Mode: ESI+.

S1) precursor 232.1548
Vs [over 60%] at m/z 85.0287 [C4H5O2+].
S [25 to 60%] at m/z 232.1554 [C11H22NO4+ (precursor)].
M [5 to 25%] at m/z 173.0813 [C8H13O4+ loss of C3H9N],140.0709,98.0603 [C5H8NO+].
W [up to 5%] at m/z 144.1022,214.0503,155.0706,126.0553.
-> Lipid: CAR 4:0 (C11H21NO4, [M+H]+). RT = 121 s

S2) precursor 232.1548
Vs [over 60%] at m/z 85.0287 [C4H5O2+].
S [25 to 60%] at m/z 232.1553 [C11H22NO4+ (precursor)].
M [5 to 25%] at m/z 173.0813 [C8H13O4+ loss of C3H9N],140.0709,98.0603 [C5H8NO+].
W [up to 5%] at m/z 187.1446,155.0704,138.0551,144.1023,145.1339,86.0968,182.0818,126.0554,128.1072,112.0758,99.0442.
-> acylcarnitine; CAR 4:0; C11H21NO4; [M+H]+. RT = 127 s

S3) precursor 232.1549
Vs [over 60%] at m/z 85.0287 [C4H5O2+].
S [25 to 60%] at m/z 232.1548 [C11H22NO4+ (precursor)].
M [5 to 25%] at m/z 173.0814 [C8H13O4+ loss of C3H9N],187.1445,145.1339,128.1073 [C7H14NO+],99.0443 [C5H7O2+].
W [up to 5%] at m/z 86.0968 [C5H12N+],140.0708,144.1021,182.0821,126.0554.
-> Level 3: CAR 4:0 | C11H21NO4 | [M+H]+. RT = 133 s

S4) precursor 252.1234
Vs [over 60%] at m/z 105.0700 [C8H9+].
S [25 to 60%] at m/z 252.1236 [C13H18NO4+ (precursor)].
M [5 to 25%] at m/z 234.1128 [C13H16NO3+ loss of H2O],206.1179 [C12H16NO2+ loss of CH2O2].
W [up to 5%] at m/z 188.1072 [C12H14NO+ loss of CH2O2 + H2O],208.0974,216.1026,190.0864.
-> Level 2: C13H17NO4 | [M+H]+ | O=C(O)CCC(NCCc1ccccc1)C(=O)O. RT = 166 s

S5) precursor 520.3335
Vs [over 60%] at m/z 89.0599 [C4H9O2+],133.0862 [C6H13O3+].
M [5 to 25%] at m/z 177.1125 [C8H17O4+],503.3070 [C22H47O12+ loss of NH3],87.0443 [C4H7O2+].
W [up to 5%] at m/z 221.1389 [C10H21O5+],131.0705 [C6H11O3+],175.0966 [C8H15O4+].
-> [M+NH4]+, C22H46O12, OCCOCCOCCOCCOCCOCCOCCOCCOCCOCCOCCO, undecaethylene glycol [level 2]. Belongs to Organooxygen compounds. RT = 255 s

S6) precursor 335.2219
Vs [over 60%] at m/z 109.1013 [C8H13+],81.0701 [C6H9+].
S [25 to 60%] at m/z 119.0857 [C9H11+],105.0700 [C8H9+],107.0857 [C8H11+],145.1013 [C11H13+],95.0856 [C7H11+],159.1171 [C12H15+],157.1014 [C12H13+],133.1013 [C10H13+],131.0857 [C10H11+],171.1171 [C13H15+],93.0700 [C7H9+],147.1170 [C11H15+],173.1327 [C13H17+],143.0857 [C11H11+],163.0756,197.1327.
M [5 to 25%] at m/z 121.1014 [C9H13+],243.1382,185.1327 [C14H17+],79.0545,177.0913,199.1485 [C15H19+],187.1482,317.2117,175.0757,299.2008,215.1433 [C15H19O+],169.1013 [C13H13+],183.1172 [C14H15+],161.0962 [C11H13O+],123.1168 [C9H15+],253.1956 [C19H25+ loss of CH6O4],161.1328 [C12H17+],91.0544.
-> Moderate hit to 7-hydroxy-1,4a-dimethyl-9-oxo-7-propan-2-yl-2,3,4,4b,5,6,10,10a-octahydrophenanthrene-1-carboxylic acid, CC(C)C1(O)C=C2C(=O)CC3C(C)(C(=O)O)CCCC3(C)C2CC1; C20H30O4 as [M+H]+. The formula is firmer than the structure. Class: Lipids and lipid-like molecules / Prenol lipids. RT = 487 s

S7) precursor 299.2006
Vs [over 60%] at m/z 299.2005 [C20H27O2+ (precursor)].
S [25 to 60%] at m/z 281.1898 [C20H25O+ loss of H2O],147.1171 [C11H15+],183.1170 [C14H15+],157.1015 [C12H13+],81.0701 [C6H9+],197.1327 [C15H17+],145.1015 [C11H13+].
M [5 to 25%] at m/z 105.0699 [C8H9+],119.0857 [C9H11+],95.0857 [C7H11+],159.1171 [C12H15+],253.1959,121.1014 [C9H13+],107.0857 [C8H11+],109.1014 [C8H13+],195.1173 [C15H15+],143.0858 [C11H11+],133.1011 [C10H13+],169.1012 [C13H13+],225.1288,243.1382,171.1172 [C13H15+],109.0649 [C7H9O+],239.1807 [C18H23+ loss of C2H4O2],131.0857 [C10H11+],93.0700 [C7H9+],161.0963 [C11H13O+],91.0544 [C7H7+],211.1486 [C16H19+ loss of C4H8O2],165.1281,263.1818,199.1482,173.0960,181.1010 [C14H13+],83.0495 [C5H7O+].
-> Tentative: Norethindrone (C20H26O2, [M+H]+), C1CC2C3CCC4=CC(=O)CCC4C3CCC2(C)C1(O)C#C, or a close isomer. Class: Steroids and steroid derivatives. RT = 495 s

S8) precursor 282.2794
Vs [over 60%] at m/z 282.2789 [C18H36NO+ (precursor)],83.0857 [C6H11+].
S [25 to 60%] at m/z 97.1013 [C7H13+],247.2423 [C18H31+ loss of H2O + NH3],95.0856 [C7H11+],265.2528 [C18H33O+ loss of NH3],135.1169 [C10H15+],81.0701 [C6H9+],111.1169 [C8H15+],121.1014 [C9H13+],109.1013 [C8H13+].
M [5 to 25%] at m/z 149.1328 [C11H17+],114.0915 [C6H12NO+],100.0758 [C5H10NO+],107.0856 [C8H11+],111.0806 [C7H11O+],97.0650 [C6H9O+],93.0700 [C7H9+],163.1482,125.0963 [C8H13O+],128.1072 [C7H14NO+],123.1170 [C9H15+],85.1014 [C6H13+],86.0602 [C4H8NO+],177.1640,139.1117 [C9H15O+],142.1231 [C8H16NO+],79.0545,191.1797,125.1326 [C9H17+],153.1280 [C10H17O+],165.1640 [C12H21+],137.1326 [C10H17+],156.1384 [C9H18NO+].
W [up to 5%] at m/z 151.1486 [C11H19+],170.1541 [C10H20NO+].
-> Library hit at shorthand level: FA 18:1 amide | C18H35NO | [M+H]+. Class: fatty acid amide. RT = 678 s

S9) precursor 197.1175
Vs [over 60%] at m/z 179.1069 [C11H15O2+ loss of H2O],197.1171 [C11H17O3+ (precursor)].
S [25 to 60%] at m/z 135.1171 [C10H15+ loss of CH2O3],133.1012 [C10H13+ loss of CH2O2 + H2O],107.0856 [C8H11+ loss of C3H6O3],161.0963 [C11H13O+ loss of 2 H2O].
M [5 to 25%] at m/z 137.0603 [C8H9O2+ loss of C3H8O],137.0964 [C9H13O+ loss of C2H4O2],93.0700 [C7H9+],95.0492 [C6H7O+],123.0807 [C8H11O+ loss of C3H6O2],105.0702 [C8H9+ loss of C3H8O3],151.1118 [C10H15O+ loss of CH2O2],95.0858 [C7H11+],109.1012 [C8H13+ loss of C3H4O3],151.0756 [C9H11O2+ loss of C2H6O],109.0649 [C7H9O+ loss of C4H8O2],81.0701 [C6H9+],91.0541 [C7H7+],121.0648 [C8H9O+ loss of C3H8O2],119.0854 [C9H11+ loss of C2H6O3],141.0545,123.1167 [C9H15+ loss of C2H2O3],165.0911,123.0439 [C7H7O2+ loss of C4H10O],179.0702.
W [up to 5%] at m/z 79.0543 [C6H7+],99.0442 [C5H7O2+ loss of C6H10O],113.0598 [C6H9O2+ loss of C5H8O],83.0491 [C5H7O+],139.0758,155.0700,135.0805 [C9H11O+ loss of C2H6O2],119.0490 [C8H7O+ loss of C3H10O2],133.0647,165.0542.
-> [M+H]+, C11H16O3, CC1(C)CC(O)CC2(C)OC(=O)C=C12, Loliolide [level 2]. Class: Benzofurans. RT = 832 s

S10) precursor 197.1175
Vs [over 60%] at m/z 179.1069 [C11H15O2+ loss of H2O],197.1172 [C11H17O3+ (precursor)].
S [25 to 60%] at m/z 135.1169 [C10H15+ loss of CH2O3],107.0855 [C8H11+ loss of C3H6O3],133.1013 [C10H13+ loss of CH2O2 + H2O],161.0963 [C11H13O+ loss of 2 H2O].
M [5 to 25%] at m/z 137.0602 [C8H9O2+ loss of C3H8O],137.0963 [C9H13O+ loss of C2H4O2],93.0700 [C7H9+],105.0700 [C8H9+ loss of C3H8O3],109.1013 [C8H13+ loss of C3H4O3],95.0491 [C6H7O+],109.0650 [C7H9O+ loss of C4H8O2],123.0806 [C8H11O+ loss of C3H6O2],95.0857 [C7H11+],151.1119 [C10H15O+ loss of CH2O2],151.0757 [C9H11O2+ loss of C2H6O],119.0859 [C9H11+ loss of C2H6O3],81.0702 [C6H9+],91.0542 [C7H7+],123.0442 [C7H7O2+ loss of C4H10O],165.0548,123.1164 [C9H15+ loss of C2H2O3],141.0547,151.0390,121.0645 [C8H9O+ loss of C3H8O2],179.0703,79.0544 [C6H7+].
W [up to 5%] at m/z 113.0595 [C6H9O2+ loss of C5H8O],155.0707,133.0648,139.0755,83.0490 [C5H7O+],111.0806,121.1011,97.0649.
-> Level 2: Loliolide | C11H16O3 | [M+H]+ | CC1(C)CC(O)CC2(C)OC(=O)C=C12 Stereochemistry is not determined. (Benzofurans). RT = 838 s

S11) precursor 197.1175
Vs [over 60%] at m/z 179.1070 [C11H15O2+ loss of H2O],197.1172 [C11H17O3+ (precursor)].
S [25 to 60%] at m/z 135.1169 [C10H15+ loss of CH2O3],133.1013 [C10H13+ loss of CH2O2 + H2O],107.0857 [C8H11+ loss of C3H6O3],161.0963 [C11H13O+ loss of 2 H2O],137.0597 [C8H9O2+ loss of C3H8O].
M [5 to 25%] at m/z 137.0963 [C9H13O+ loss of C2H4O2],109.1013 [C8H13+ loss of C3H4O3],95.0493 [C6H7O+],151.0758 [C9H11O2+ loss of C2H6O],123.0807 [C8H11O+ loss of C3H6O2],105.0701 [C8H9+ loss of C3H8O3],109.0650 [C7H9O+ loss of C4H8O2],151.1122 [C10H15O+ loss of CH2O2],119.0859 [C9H11+ loss of C2H6O3],95.0855 [C7H11+],93.0702 [C7H9+],91.0546 [C7H7+],81.0701 [C6H9+],123.0438 [C7H7O2+ loss of C4H10O],179.0706,121.0648 [C8H9O+ loss of C3H8O2],123.1168 [C9H15+ loss of C2H2O3],165.0546,141.0548,83.0493 [C5H7O+],155.0703.
W [up to 5%] at m/z 133.0655,79.0544 [C6H7+],97.0647,113.0596 [C6H9O2+ loss of C5H8O],111.0439,165.0910,119.0495 [C8H7O+ loss of C3H10O2],155.0455.
-> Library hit: Loliolide; C11H16O3; [M+H]+; CC1(C)CC(O)CC2(C)OC(=O)C=C12. Regioisomers cannot be ruled out by MS2. RT = 844 s

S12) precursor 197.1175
Vs [over 60%] at m/z 179.1069 [C11H15O2+ loss of H2O],197.1171 [C11H17O3+ (precursor)].
S [25 to 60%] at m/z 135.1169 [C10H15+ loss of CH2O3],107.0857 [C8H11+ loss of C3H6O3],133.1013 [C10H13+ loss of CH2O2 + H2O],161.0963 [C11H13O+ loss of 2 H2O].
M [5 to 25%] at m/z 137.0599 [C8H9O2+ loss of C3H8O],137.0960 [C9H13O+ loss of C2H4O2],151.1120 [C10H15O+ loss of CH2O2],93.0700 [C7H9+],95.0492 [C6H7O+],123.0806 [C8H11O+ loss of C3H6O2],109.1013 [C8H13+ loss of C3H4O3],109.0651 [C7H9O+ loss of C4H8O2],151.0756 [C9H11O2+ loss of C2H6O],95.0856 [C7H11+],81.0701 [C6H9+],119.0856 [C9H11+ loss of C2H6O3],105.0700 [C8H9+ loss of C3H8O3],91.0544 [C7H7+],141.0546,165.0544,83.0492 [C5H7O+],165.0911,123.0437 [C7H7O2+ loss of C4H10O],123.1167 [C9H15+ loss of C2H2O3],113.0596 [C6H9O2+ loss of C5H8O],155.0701.
W [up to 5%] at m/z 179.0707,79.0542 [C6H7+],133.0647,121.0655 [C8H9O+ loss of C3H8O2],151.0395,139.0751,97.0647,85.0285.
-> Putatively Loliolide (C11H16O3, [M+H]+): O=C1C=C2C(C)(C)CC(O)CC2(C)O1 No standard was run, so an isomer is possible. Compound class: Organoheterocyclic compounds / Benzofurans. RT = 849 s

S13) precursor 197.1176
Vs [over 60%] at m/z 179.1069 [C11H15O2+ loss of H2O],197.1173 [C11H17O3+ (precursor)].
S [25 to 60%] at m/z 135.1170 [C10H15+ loss of CH2O3],107.0857 [C8H11+ loss of C3H6O3],133.1015 [C10H13+ loss of CH2O2 + H2O],161.0962 [C11H13O+ loss of 2 H2O].
M [5 to 25%] at m/z 137.0962 [C9H13O+ loss of C2H4O2],137.0600 [C8H9O2+ loss of C3H8O],109.1013 [C8H13+ loss of C3H4O3],151.0760 [C9H11O2+ loss of C2H6O],123.0805 [C8H11O+ loss of C3H6O2],95.0855 [C7H11+],109.0651 [C7H9O+ loss of C4H8O2],93.0700 [C7H9+],151.1119 [C10H15O+ loss of CH2O2],95.0491 [C6H7O+],105.0702 [C8H9+ loss of C3H8O3],119.0859 [C9H11+ loss of C2H6O3],81.0704 [C6H9+],179.0706,91.0542 [C7H7+],123.0442 [C7H7O2+ loss of C4H10O],165.0547,83.0492 [C5H7O+],121.1012,121.0648 [C8H9O+ loss of C3H8O2].
W [up to 5%] at m/z 79.0545 [C6H7+],155.0704,113.0597 [C6H9O2+ loss of C5H8O],141.0546,133.0647,99.0440 [C5H7O2+ loss of C6H10O],125.0603,97.0651,119.0495 [C8H7O+ loss of C3H10O2],123.1164 [C9H15+ loss of C2H2O3].
-> Level 2: Loliolide | C11H16O3 | [M+H]+ | C1(C)(C)CC(O)CC2(C)OC(=O)C=C12. Class: Organoheterocyclic compounds > Benzofurans. RT = 855 s

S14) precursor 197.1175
Vs [over 60%] at m/z 179.1068 [C11H15O2+ loss of H2O],197.1172 [C11H17O3+ (precursor)].
S [25 to 60%] at m/z 135.1169 [C10H15+ loss of CH2O3],107.0856 [C8H11+ loss of C3H6O3],133.1013 [C10H13+ loss of CH2O2 + H2O],161.0964 [C11H13O+ loss of 2 H2O].
M [5 to 25%] at m/z 137.0599 [C8H9O2+ loss of C3H8O],137.0963 [C9H13O+ loss of C2H4O2],93.0700 [C7H9+],151.1117 [C10H15O+ loss of CH2O2],151.0754 [C9H11O2+ loss of C2H6O],109.1014 [C8H13+ loss of C3H4O3],123.0805 [C8H11O+ loss of C3H6O2],109.0651 [C7H9O+ loss of C4H8O2],95.0493 [C6H7O+],105.0700 [C8H9+ loss of C3H8O3],95.0857 [C7H11+],81.0700 [C6H9+],91.0541 [C7H7+],119.0855 [C9H11+ loss of C2H6O3],141.0545,179.0702,123.1168 [C9H15+ loss of C2H2O3],79.0543 [C6H7+],165.0546,121.0651 [C8H9O+ loss of C3H8O2].
W [up to 5%] at m/z 83.0492 [C5H7O+],113.0596 [C6H9O2+ loss of C5H8O],165.0905,121.1016,135.0804 [C9H11O+ loss of C2H6O2],179.0337,123.0443 [C7H7O2+ loss of C4H10O],155.1067,97.0648,133.0646.
-> C11H16O3, seen as [M+H]+. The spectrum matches Loliolide, CC1(C)CC(O)CC2(C)OC(=O)C=C12 (MSI level 2). RT = 878 s

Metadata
Source given for the study: environmental samples
Instrument: Q Exactive
Study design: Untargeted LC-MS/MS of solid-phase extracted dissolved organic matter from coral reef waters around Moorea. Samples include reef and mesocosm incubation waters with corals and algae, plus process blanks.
Setting: coral reef, Moorea
Material: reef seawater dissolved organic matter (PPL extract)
Extract: solid-phase extraction (PPL)
Dataset: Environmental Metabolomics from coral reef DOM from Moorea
